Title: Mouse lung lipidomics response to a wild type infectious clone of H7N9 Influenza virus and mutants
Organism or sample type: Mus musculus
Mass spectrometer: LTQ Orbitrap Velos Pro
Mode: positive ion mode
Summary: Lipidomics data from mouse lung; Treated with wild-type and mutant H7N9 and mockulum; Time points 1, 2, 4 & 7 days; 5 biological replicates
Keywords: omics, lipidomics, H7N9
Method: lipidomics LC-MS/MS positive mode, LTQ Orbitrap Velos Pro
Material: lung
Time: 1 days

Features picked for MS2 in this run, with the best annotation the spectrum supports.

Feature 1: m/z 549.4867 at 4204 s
93.070 15 C7H9+
95.086 100 C7H11+
97.101 42 C7H13+
107.086 15 C8H11+
109.101 62 C8H13+
111.117 19 C8H15+
121.101 45 C9H13+
123.117 35 C9H15+
135.117 39 C10H15+
137.133 18 C10H17+
149.133 17 C11H17+
219.211 9 C16H27+
237.222 15 C16H29O+
549.488 60 precursor
Assignment: Composition C35H65O4+; not identified further. Class: Glycerolipids. Estimated probability 0.99.

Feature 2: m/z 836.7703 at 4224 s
95.086 100 C7H11+
97.101 40 C7H13+
109.101 66 C8H13+
111.117 21 C8H15+
121.101 28 C9H13+
123.117 36 C9H15+
135.117 29 C10H15+
137.133 20 C10H17+
239.237 16 C16H31O+
265.253 17 C18H33O+
537.488 42 C34H65O4+
549.488 17 C35H65O4+
563.504 69 C36H67O4+
577.519 34 C37H69O4+
Assignment: Level 3: TG 49:1 | C52H98O6 | [M+NH4]+. Sum composition; the individual chains are not resolved.

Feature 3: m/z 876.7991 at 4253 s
95.086 12 C7H11+
97.101 6 C7H13+
109.101 9 C8H13+
111.117 4 C8H15+
121.101 6 C9H13+
123.117 5 C9H15+
135.117 7 C10H15+
239.237 5 C16H31O+
247.242 5 C18H31+
265.253 18 C18H33O+
577.519 100 C37H69O4+
603.534 50 C39H71O4+
Assignment: [M+NH4]+ of TG 52:2, C55H102O6 (rule-based lipid annotation). Sum composition; the individual chains are not resolved.

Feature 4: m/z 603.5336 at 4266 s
93.070 13 C7H9+
95.086 60 C7H11+
97.102 32 C7H13+
107.086 14 C8H11+
109.102 42 C8H13+
111.117 17 C8H15+
121.101 42 C9H13+
123.117 19 C9H15+
135.117 40 C10H15+
149.133 22 C11H17+
163.148 9 C12H19+
247.242 19 C18H31+
265.253 38 C18H33O+
603.535 100 precursor
Assignment: Composition C39H71O4+; not identified further. Class: Glycerolipids. Estimated probability 1.00.

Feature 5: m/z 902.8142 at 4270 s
601.585 33
603.538 100 C39H71O4+
604.233 5
605.548 22 C39H73O4+
885.809 26
Assignment: Level 3: TG 54:3 | C57H104O6 | [M+NH4]+. Sum composition; the individual chains are not resolved.

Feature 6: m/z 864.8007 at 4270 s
95.086 24 C7H11+
97.101 14 C7H13+
109.101 20 C8H13+
121.101 7 C9H13+
123.117 12 C9H15+
135.117 7 C10H15+
137.133 8 C10H17+
239.237 11 C16H31O+
265.253 18 C18H33O+
563.505 14 C36H67O4+
565.519 84 C36H69O4+
577.519 90 C37H69O4+
591.536 100 C38H71O4+
605.551 9 C39H73O4+
Assignment: Lipid: TG 51:1 (C54H102O6, [M+NH4]+).

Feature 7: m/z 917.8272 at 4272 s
95.086 26 C7H11+
97.101 8 C7H13+
109.101 15 C8H13+
121.101 11 C9H13+
123.117 8 C9H15+
135.117 15 C10H15+
265.253 19 C18H33O+
266.254 8
279.268 8 C19H35O+
603.540 21
604.538 48
617.551 48 C40H73O4+
618.554 100
620.568 13
Assignment: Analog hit: TG 53:3 | [M+NH4]+ | delta +29.0265 | +CH3N. Formula C57H105NO6, [M+NH4]+. Treat the relationship as a lead only.

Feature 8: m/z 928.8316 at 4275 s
95.086 42 C7H11+
97.101 15 C7H13+
109.101 27 C8H13+
121.101 16 C9H13+
123.117 14 C9H15+
135.117 22 C10H15+
149.133 13 C11H17+
265.253 20 C18H33O+
601.520 57 C39H69O4+
603.532 35
605.551 12 C39H73O4+
627.531 23
629.550 100 C41H73O4+
631.566 63 C41H75O4+
Assignment: [M+NH4]+ of TG 56:4, C59H106O6 (rule-based lipid annotation). Only the total of carbons and double bonds is known.

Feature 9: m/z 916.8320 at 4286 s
95.086 19 C7H11+
97.101 9 C7H13+
109.101 14 C8H13+
121.101 12 C9H13+
123.117 6 C9H15+
135.117 11 C10H15+
149.133 7 C11H17+
265.253 19 C18H33O+
279.268 8 C19H35O+
601.519 14 C39H69O4+
603.535 54 C39H71O4+
615.534 7 C40H71O4+
617.550 100 C40H73O4+
619.566 22 C40H75O4+
Assignment: [M+NH4]+ of TG 55:3, C58H106O6 (rule-based lipid annotation).

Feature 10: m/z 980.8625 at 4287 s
91.055 37 C7H7+
93.070 40 C7H9+
95.086 100 C7H11+
97.101 29 C7H13+
105.070 33 C8H9+
107.086 26 C8H11+
109.101 57 C8H13+
119.086 26 C9H11+
121.101 55 C9H13+
123.117 23 C9H15+
131.086 30 C10H11+
133.101 34 C10H13+
135.117 39 C10H15+
149.133 20 C11H17+
Assignment: Likely formula C63H110O6 ([M+NH4]+, ion C63H114NO6+). Class: Glycerolipids. Estimated probability 0.96.

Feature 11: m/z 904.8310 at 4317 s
577.597 4
603.596 78
605.553 100 C39H73O4+
606.214 5
607.559 11
631.566 7 C41H75O4+
887.800 13
Assignment: Composition C57H110NO6+; not identified further. Class: Glycerolipids. Estimated probability 0.97.

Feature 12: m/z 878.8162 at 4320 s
95.086 21 C7H11+
97.101 11 C7H13+
109.101 17 C8H13+
111.117 6 C8H15+
121.101 7 C9H13+
123.117 10 C9H15+
135.117 8 C10H15+
239.237 9 C16H31O+
265.253 16 C18H33O+
267.269 6 C18H35O+
577.519 100 C37H69O4+
578.523 6
579.534 81 C37H71O4+
605.550 91 C39H73O4+
Assignment: [M+NH4]+ of TG 52:1, C55H104O6 (rule-based lipid annotation).

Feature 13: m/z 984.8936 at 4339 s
95.086 34 C7H11+
97.101 20 C7H13+
109.101 32 C8H13+
111.117 11 C8H15+
121.101 17 C9H13+
123.117 19 C9H15+
135.117 17 C10H15+
263.237 14 C18H31O+
265.253 25 C18H33O+
349.347 16 C24H45O+
601.519 73 C39H69O4+
603.536 22 C39H71O4+
685.613 100 C45H81O4+
687.629 79 C45H83O4+
Assignment: Lipid: TG 60:4 (C63H114O6, [M+NH4]+). Only the total of carbons and double bonds is known.

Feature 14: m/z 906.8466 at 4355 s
95.086 14 C7H11+
97.101 9 C7H13+
109.101 11 C8H13+
111.117 5 C8H15+
121.101 5 C9H13+
123.117 6 C9H15+
135.117 5 C10H15+
265.253 10 C18H33O+
267.269 7 C18H35O+
577.519 12 C37H69O4+
605.551 100 C39H73O4+
607.566 53 C39H75O4+
633.581 14 C41H77O4+
Assignment: triacylglycerol; TG 54:1; C57H108O6; [M+NH4]+. Sum composition; the individual chains are not resolved.

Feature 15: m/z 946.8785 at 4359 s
95.086 31 C7H11+
97.101 22 C7H13+
109.101 16 C8H13+
121.101 15 C9H13+
135.117 10 C10H15+
265.252 15 C18H33O+
603.536 12 C39H71O4+
604.537 36
620.568 19
632.571 10
646.586 13
647.597 41 C42H79O4+
648.600 100
674.617 22
Assignment: triacylglycerol; TG 57:2; C60H112O6; [M+NH4]+. Sum composition; the individual chains are not resolved.

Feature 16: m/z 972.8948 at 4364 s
95.086 28 C7H11+
97.101 14 C7H13+
109.101 23 C8H13+
111.117 10 C8H15+
121.101 10 C9H13+
123.117 15 C9H15+
135.117 14 C10H15+
265.253 14 C18H33O+
601.519 50 C39H69O4+
603.533 33 C39H71O4+
645.583 9 C42H77O4+
671.595 9 C44H79O4+
673.612 100 C44H81O4+
675.627 70 C44H83O4+
Assignment: Level 3: TG 59:3 | C62H114O6 | [M+NH4]+. Only the total of carbons and double bonds is known.

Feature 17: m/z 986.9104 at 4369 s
95.086 16 C7H11+
97.101 13 C7H13+
109.101 12 C8H13+
111.117 7 C8H15+
121.101 11 C9H13+
123.117 6 C9H15+
135.117 9 C10H15+
247.242 7 C18H31+
265.253 20 C18H33O+
349.347 12 C24H45O+
603.534 55 C39H71O4+
631.566 7 C41H75O4+
659.598 7 C43H79O4+
687.629 100 C45H83O4+
Assignment: Level 3: TG 60:3 | C63H116O6 | [M+NH4]+.

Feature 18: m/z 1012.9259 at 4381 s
95.086 53 C7H11+
97.101 21 C7H13+
109.101 36 C8H13+
121.101 26 C9H13+
123.117 24 C9H15+
135.117 20 C10H15+
263.237 18 C18H31O+
265.252 21 C18H33O+
601.519 82 C39H69O4+
629.549 36 C41H73O4+
685.614 31 C45H81O4+
687.627 15 C45H83O4+
713.644 96 C47H85O4+
715.660 100 C47H87O4+
Assignment: [M+NH4]+ of TG 62:4, C65H118O6 (rule-based lipid annotation). Sum composition; the individual chains are not resolved.

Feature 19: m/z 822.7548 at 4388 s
95.086 96 C7H11+
97.101 37 C7H13+
109.101 72 C8H13+
111.117 24 C8H15+
121.101 37 C9H13+
123.117 42 C9H15+
135.117 32 C10H15+
137.133 22 C10H17+
239.237 22 C16H31O+
265.253 17 C18H33O+
523.471 42 C33H63O4+
549.487 100 C35H65O4+
551.503 30 C35H67O4+
577.518 41 C37H69O4+
Assignment: triacylglycerol; TG 48:1; C51H96O6; [M+NH4]+. Sum composition; the individual chains are not resolved.

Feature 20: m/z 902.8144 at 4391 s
95.086 12 C7H11+
97.101 7 C7H13+
109.101 9 C8H13+
121.101 9 C9H13+
123.117 5 C9H15+
135.117 9 C10H15+
149.133 5 C11H17+
247.242 6 C18H31+
265.253 18 C18H33O+
339.290 5 C21H39O3+
601.519 10 C39H69O4+
602.521 5
603.534 100 C39H71O4+
605.548 11 C39H73O4+
Assignment: triacylglycerol; TG 54:3; C57H104O6; [M+NH4]+. Only the total of carbons and double bonds is known.

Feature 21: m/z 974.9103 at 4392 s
95.086 18 C7H11+
97.101 12 C7H13+
109.101 19 C8H13+
111.117 9 C8H15+
121.101 14 C9H13+
123.117 8 C9H15+
135.117 12 C10H15+
265.252 16 C18H33O+
603.532 19
604.539 35
674.614 10
675.626 42 C44H83O4+
676.632 100
702.640 7 C45H84NO4+
Assignment: triacylglycerol; TG 59:2; C62H116O6; [M+NH4]+.

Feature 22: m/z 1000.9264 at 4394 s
95.086 28 C7H11+
97.101 10 C7H13+
109.101 24 C8H13+
111.117 9 C8H15+
121.101 14 C9H13+
123.117 11 C9H15+
135.117 12 C10H15+
265.253 18 C18H33O+
601.519 25 C39H69O4+
603.533 42 C39H71O4+
617.548 7 C40H73O4+
673.613 8 C44H81O4+
701.643 100 C46H85O4+
703.659 32 C46H87O4+
Assignment: triacylglycerol; TG 61:3; C64H118O6; [M+NH4]+. Only the total of carbons and double bonds is known.

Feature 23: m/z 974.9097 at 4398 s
95.086 18 C7H11+
97.101 10 C7H13+
109.101 13 C8H13+
111.117 7 C8H15+
121.101 10 C9H13+
123.117 6 C9H15+
135.117 8 C10H15+
265.253 17 C18H33O+
575.498 12
603.534 56 C39H71O4+
673.613 12 C44H81O4+
675.628 100 C44H83O4+
677.643 10 C44H85O4+
701.644 7 C46H85O4+
Assignment: Lipid: TG 59:2 (C62H116O6, [M+NH4]+).

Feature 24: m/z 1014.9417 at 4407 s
95.086 23 C7H11+
97.101 15 C7H13+
109.101 18 C8H13+
111.117 10 C8H15+
121.101 13 C9H13+
123.117 10 C9H15+
135.117 11 C10H15+
265.253 20 C18H33O+
377.378 13 C26H49O+
603.534 57 C39H71O4+
631.566 22 C41H75O4+
687.628 21 C45H83O4+
715.660 100 C47H87O4+
717.675 11 C47H89O4+
Assignment: Lipid: TG 62:3 (C65H120O6, [M+NH4]+). Sum composition; the individual chains are not resolved.

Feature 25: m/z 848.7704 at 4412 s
95.086 26 C7H11+
97.101 12 C7H13+
109.101 19 C8H13+
121.101 13 C9H13+
123.117 13 C9H15+
135.117 12 C10H15+
237.221 10 C16H29O+
239.237 12 C16H31O+
265.253 13 C18H33O+
549.488 72 C35H65O4+
551.503 23 C35H67O4+
575.504 100 C37H67O4+
577.519 53 C37H69O4+
603.534 12 C39H71O4+
Assignment: [M+NH4]+ of TG 50:2, C53H98O6 (rule-based lipid annotation). Sum composition; the individual chains are not resolved.

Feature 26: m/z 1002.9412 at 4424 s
95.086 22 C7H11+
97.101 12 C7H13+
109.102 17 C8H13+
111.117 7 C8H15+
121.102 7 C9H13+
123.117 12 C9H15+
135.117 8 C10H15+
149.133 9 C11H17+
247.241 7 C18H31+
265.252 16 C18H33O+
603.533 30 C39H71O4+
604.539 38
703.660 44 C46H87O4+
704.663 100
Assignment: [M+NH4]+ of TG 61:2, C64H120O6 (rule-based lipid annotation). Sum composition; the individual chains are not resolved.

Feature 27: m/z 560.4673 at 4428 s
95.085 5
100.112 100 C6H14N+
109.101 9 C8H13+
121.101 8 C9H13+
123.081 9 C8H11O+
167.173 4
Assignment: Composition C35H62NO4+; not identified further. Estimated probability 0.92.

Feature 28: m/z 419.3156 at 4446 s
100.112 13
101.116 5
123.081 5 C8H11O+
123.117 5 C9H15+
149.023 100 C8H5O3+
361.016 11
Assignment: Likely formula C26H42O4 ([M+H]+, ion C26H43O4+). Class: Benzene and substituted derivatives. Estimated probability 0.96.
Chance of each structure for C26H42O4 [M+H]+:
  0.30 Diisononyl phthalate, CC(C)CCCCCCOC(=O)c1ccccc1C(=O)OCCCCCCC(C)C
  0.04 Octyl decyl phthalate, CCCCCCCCCCOC(=O)c1ccccc1C(=O)OCCCCCCCC
  0.03 Dinonyl phthalate, CCCCCCCCCOC(=O)c1ccccc1C(=O)OCCCCCCCCC
  0.63 none of these

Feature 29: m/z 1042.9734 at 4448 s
95.086 47 C7H11+
97.101 16 C7H13+
109.101 28 C8H13+
121.101 15 C9H13+
123.117 28 C9H15+
135.117 19 C10H15+
265.252 19 C18H33O+
575.505 18 C37H67O4+
601.519 75 C39H69O4+
603.535 20 C39H71O4+
629.550 16 C41H73O4+
743.691 100 C49H91O4+
745.706 99 C49H93O4+
771.725 17 C51H95O4+
Assignment: Likely formula C67H124O6 ([M+NH4]+, ion C67H128NO6+). Class: Glycerolipids. Estimated probability 0.94.

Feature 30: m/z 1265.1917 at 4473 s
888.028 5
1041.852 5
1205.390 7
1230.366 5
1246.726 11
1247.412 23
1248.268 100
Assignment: Not annotated.

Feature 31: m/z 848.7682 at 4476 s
95.086 26 C7H11+
97.101 10 C7H13+
109.101 19 C8H13+
121.101 12 C9H13+
123.117 13 C9H15+
135.117 12 C10H15+
237.221 8 C16H29O+
239.237 11 C16H31O+
265.253 13 C18H33O+
549.487 70 C35H65O4+
551.502 25 C35H67O4+
575.503 100 C37H67O4+
577.518 55 C37H69O4+
603.534 13 C39H71O4+
Assignment: triacylglycerol; TG 50:2; C53H98O6; [M+NH4]+. Only the total of carbons and double bonds is known.

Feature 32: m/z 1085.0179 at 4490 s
95.086 23 C7H11+
97.101 14 C7H13+
109.101 17 C8H13+
121.101 16 C9H13+
123.117 11 C9H15+
135.117 16 C10H15+
265.253 23 C18H33O+
447.455 11 C31H59O+
475.484 11
575.503 33
603.534 60 C39H71O4+
785.737 100 C52H97O4+
787.754 12 C52H99O4+
813.771 17 C54H101O4+
Assignment: Likely formula C70H130O6 ([M+NH4]+, ion C70H134NO6+). Class: Glycerolipids. Estimated probability 0.91.

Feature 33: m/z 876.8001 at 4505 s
95.086 15 C7H11+
97.101 7 C7H13+
109.101 12 C8H13+
121.101 7 C9H13+
123.117 6 C9H15+
135.117 8 C10H15+
239.237 6 C16H31O+
247.242 6 C18H31+
265.253 18 C18H33O+
575.504 9 C37H67O4+
577.519 100 C37H69O4+
579.531 5
603.534 54 C39H71O4+
605.548 4 C39H73O4+
Assignment: Lipid: TG 52:2 (C55H102O6, [M+NH4]+). Only the total of carbons and double bonds is known.
